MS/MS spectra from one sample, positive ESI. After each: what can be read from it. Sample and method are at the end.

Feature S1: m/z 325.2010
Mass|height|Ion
111.044|49|C6H7O2+
153.055|85|C8H9O3+
181.050|53|C9H9O4+
191.107|49|C12H15O2+
209.117|999|C12H17O3+
237.112|904|C13H17O4+ (C5H12O lost)
269.139|199|C14H21O5+ (C4H8 lost)
293.175|87|C17H25O4+ (CH4O lost)
325.202|57|C18H29O5+ precursor
Annotation: Tentative composition C18H29O5+. Confidence 0.84. RT 607 s.

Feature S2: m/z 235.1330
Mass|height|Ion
81.070|48|C6H9+
95.086|41|C7H11+
105.070|49|C8H9+
109.101|38|
119.086|68|C9H11+
133.065|32|
135.117|31|
147.081|72|C10H11O+ (C4H8O2 lost)
147.117|48|C11H15+ (C3H4O3 lost)
151.076|31|
161.133|38|
175.076|120|C11H11O2+ (C3H8O lost)
175.112|91|C12H15O+ (C2H4O2 lost)
175.148|46|
179.070|116|C10H11O3+ (C4H8 lost)
188.083|52|
189.128|62|C13H17O+ (CH2O2 lost)
189.165|42|
217.123|999|C14H17O2+ (H2O lost)
235.133|513|C14H19O3+ precursor
Annotation: Composition C14H19O3+; not identified further. Confidence 1.00. RT 612 s.

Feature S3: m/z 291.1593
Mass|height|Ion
81.070|12|C6H9+
89.060|13|
105.070|13|C8H9+
109.065|12|C7H9O+
119.086|17|C9H11+
121.101|17|C9H13+
133.102|19|C10H13+
135.117|13|C10H15+
145.101|16|C11H13+
147.081|17|C10H11O+
147.117|14|C11H15+
149.097|12|C10H13O+
157.101|14|C12H13+
159.117|14|C12H15+
161.096|21|C11H13O+
161.133|18|C12H17+
171.117|16|C13H15+
175.076|23|C11H11O2+
175.112|15|C12H15O+
175.149|18|C13H19+
185.133|19|C14H17+
187.148|16|C14H19+
188.120|53|C13H16O+•
189.092|16|C12H13O2+
189.128|27|C13H17O+
191.107|12|C12H15O2+
203.143|85|C14H19O+ (C3H4O3 lost)
213.128|13|C15H17O+ (C2H6O3 lost)
231.138|291|C15H19O2+ (C2H4O2 lost)
235.098|12|C13H15O4+ (C4H8 lost)
245.191|23|
247.169|42|C16H23O2+ (CO2 lost)
249.184|14|
273.186|26|
276.136|126|C16H20O4+•
291.160|999|C17H23O4+ precursor
Annotation: Likely formula C17H22O4 ([M+H]+, ion C17H23O4+). Confidence 0.84. RT 612 s.

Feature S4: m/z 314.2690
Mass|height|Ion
81.070|55|C6H9+
83.086|56|C6H11+
95.086|153|C7H11+
97.101|34|
107.086|71|C8H11+
109.101|528|C8H13+
111.081|68|C7H11O+
111.117|58|C8H15+
121.101|109|C9H13+
123.117|139|C9H15+
125.096|34|
127.112|34|
135.117|67|C10H15+
137.096|190|C9H13O+
137.132|65|C10H17+
139.112|105|C9H15O+
149.133|239|C11H17+
151.112|47|C10H15O+
151.148|89|C11H19+
155.107|64|C9H15O2+
163.149|41|C12H19+
165.164|54|C12H21+
173.133|38|
177.164|33|
193.159|45|
203.180|103|C15H23+
221.190|35|
233.227|174|C17H29+ (CH7NO3 lost)
243.211|90|C18H27+ (H9NO3 lost)
251.237|44|C17H31O+ (CH5NO2 lost)
261.222|138|C18H29O+ (2 H2O + NH3 lost)
279.232|999|C18H31O2+ (H2O + NH3 lost)
297.243|375|C18H33O3+ (NH3 lost)
Annotation: Composition C18H36NO3+; not identified further. Confidence 1.00. RT 616 s.

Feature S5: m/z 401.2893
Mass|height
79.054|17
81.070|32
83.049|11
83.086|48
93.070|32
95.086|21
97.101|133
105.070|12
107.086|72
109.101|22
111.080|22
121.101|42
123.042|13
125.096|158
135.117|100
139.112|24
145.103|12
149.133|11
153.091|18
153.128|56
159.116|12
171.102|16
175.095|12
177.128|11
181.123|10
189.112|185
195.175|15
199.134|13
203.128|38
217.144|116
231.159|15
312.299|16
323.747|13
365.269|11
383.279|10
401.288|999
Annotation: No confident match or formula. RT 622 s.

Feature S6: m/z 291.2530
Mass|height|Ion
83.086|70|C6H11+
83.886|54|
85.101|214|C6H13+
87.924|58|
89.060|999|
95.086|172|C7H11+
107.070|98|C4H11O3+
107.086|85|C8H11+
109.102|136|C8H13+
133.086|139|
135.118|61|C10H15+
137.108|56|
145.102|53|
151.097|349|C6H15O4+
159.175|57|C10H23O+
188.027|62|
200.231|59|
203.142|63|
231.176|69|
245.192|66|
273.186|103|
Annotation: Likely formula C16H34O4 ([M+H]+, ion C16H35O4+). Class: Organooxygen compounds. Confidence 0.94. RT 624 s.
Structure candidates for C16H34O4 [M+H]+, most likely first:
2-[2-(2-decoxyethoxy)ethoxy]ethanol, CCCCCCCCCCOCCOCCOCCO, p=0.30
2-[2-[2-(8-methylnonoxy)ethoxy]ethoxy]ethanol, CC(C)CCCCCCCOCCOCCOCCO, p=0.16
2-[2-[2-(7-methylnonoxy)ethoxy]ethoxy]ethanol, CCC(C)CCCCCCOCCOCCOCCO, p=0.06
2-[2-[2-(3-methylnonoxy)ethoxy]ethoxy]ethanol, CCCCCCC(C)CCOCCOCCOCCO, p=0.06
none of these, p=0.42

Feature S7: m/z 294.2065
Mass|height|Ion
83.086|47|C6H11+
87.044|180|C4H7O2+
115.104|56|
115.112|177|C7H15O+
161.097|328|C11H13O+
165.055|197|C9H9O3+
173.154|146|C10H21O2+
175.112|95|C12H15O+
179.108|50|C11H15O2+
184.890|90|
203.107|379|
220.169|74|C14H22NO+ (C3H6O2 lost)
221.097|102|
221.118|999|C13H17O3+ (C4H11N lost)
238.181|290|C14H24NO2+ (C3H4O lost)
281.124|50|
294.210|77|
Annotation: Composition C17H28NO3+; not identified further. Confidence 1.00. RT 624 s.

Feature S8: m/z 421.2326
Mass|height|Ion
141.089|20|C6H14NaO2+
146.982|359|C2H5NaO4P+
203.045|59|C6H13NaO4P+
221.055|106|C6H15NaO5P+
321.144|295|C12H27NaO6P+
421.233|999|C18H39NaO7P+ precursor
Annotation: Likely formula C18H39O7P ([M+Na]+, ion C18H39NaO7P+). Confidence 1.00. RT 626 s.
Structure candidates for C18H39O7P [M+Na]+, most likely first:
Tri(butoxyethyl)phosphate, CCCCOCCOP(=O)(OCCOCCCC)OCCOCCCC, p=0.17
none of these, p=0.83

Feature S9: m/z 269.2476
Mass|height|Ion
81.070|204|C6H9+
83.086|279|C6H11+
85.065|108|C5H9O+
93.070|52|C7H9+
95.086|383|C7H11+
97.101|180|C7H13+
99.080|43|C6H11O+
107.086|195|C8H11+
109.101|999|C8H13+
111.117|214|C8H15+
121.101|240|C9H13+
123.117|723|C9H15+
125.096|34|
125.132|35|
127.112|227|C8H15O+
135.117|198|C10H15+
137.133|433|C10H17+
149.133|248|
151.148|127|C11H19+
163.148|220|
165.164|38|
177.164|145|
191.180|264|C14H23+ (C3H10O2 lost)
193.195|61|C14H25+ (C3H8O2 lost)
233.227|177|C17H29+ (2 H2O lost)
269.248|147|C17H33O2+ precursor
Annotation: Likely formula C17H32O2 ([M+H]+, ion C17H33O2+). Confidence 0.83. RT 632 s.

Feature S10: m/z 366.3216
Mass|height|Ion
85.101|180|C6H13+
89.060|999|
107.070|59|C4H11O3+
133.086|453|
151.097|58|C6H15O4+
177.113|111|
195.123|537|C8H19O5+
243.232|32|
325.215|63|
349.296|401|C19H41O5+ (NH3 lost)
Annotation: Likely formula C19H40O5 ([M+NH4]+, ion C19H44NO5+). Confidence 0.99. RT 641 s.
Structure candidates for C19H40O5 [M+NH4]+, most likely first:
2-[2-[2-(2-undecoxyethoxy)ethoxy]ethoxy]ethanol, CCCCCCCCCCCOCCOCCOCCOCCO, p=0.49
none of these, p=0.51

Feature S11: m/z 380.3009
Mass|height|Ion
83.086|39|
85.101|243|C6H13+
89.060|999|C4H9O2+
91.865|32|
107.070|72|C4H11O3+
133.086|449|C6H13O3+
151.097|73|C6H15O4+
177.113|128|C8H17O4+
195.123|655|C8H19O5+
205.107|52|C9H17O5+
223.118|59|C9H19O6+
229.216|41|C14H29O2+
335.280|540|C18H39O5+ (CH3NO lost)
Annotation: Likely formula C19H38O6 ([M+NH4]+, ion C19H42NO6+). Class: Carboxylic acids and derivatives. Confidence 0.98. RT 648 s.
Structure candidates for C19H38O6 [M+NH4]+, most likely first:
CCCCCCCCCCOCCOCCOCCOCCOC=O (in silico), p=0.18
none of these, p=0.82

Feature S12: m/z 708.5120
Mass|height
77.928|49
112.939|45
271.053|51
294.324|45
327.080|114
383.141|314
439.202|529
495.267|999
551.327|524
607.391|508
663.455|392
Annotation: Not annotated. RT 648 s.

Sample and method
Source given for the study: environmental samples
Acquired on: Q Exactive
This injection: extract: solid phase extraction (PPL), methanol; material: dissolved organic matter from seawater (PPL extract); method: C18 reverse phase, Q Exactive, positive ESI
Dataset: Lab ETNP 2017 and 2018
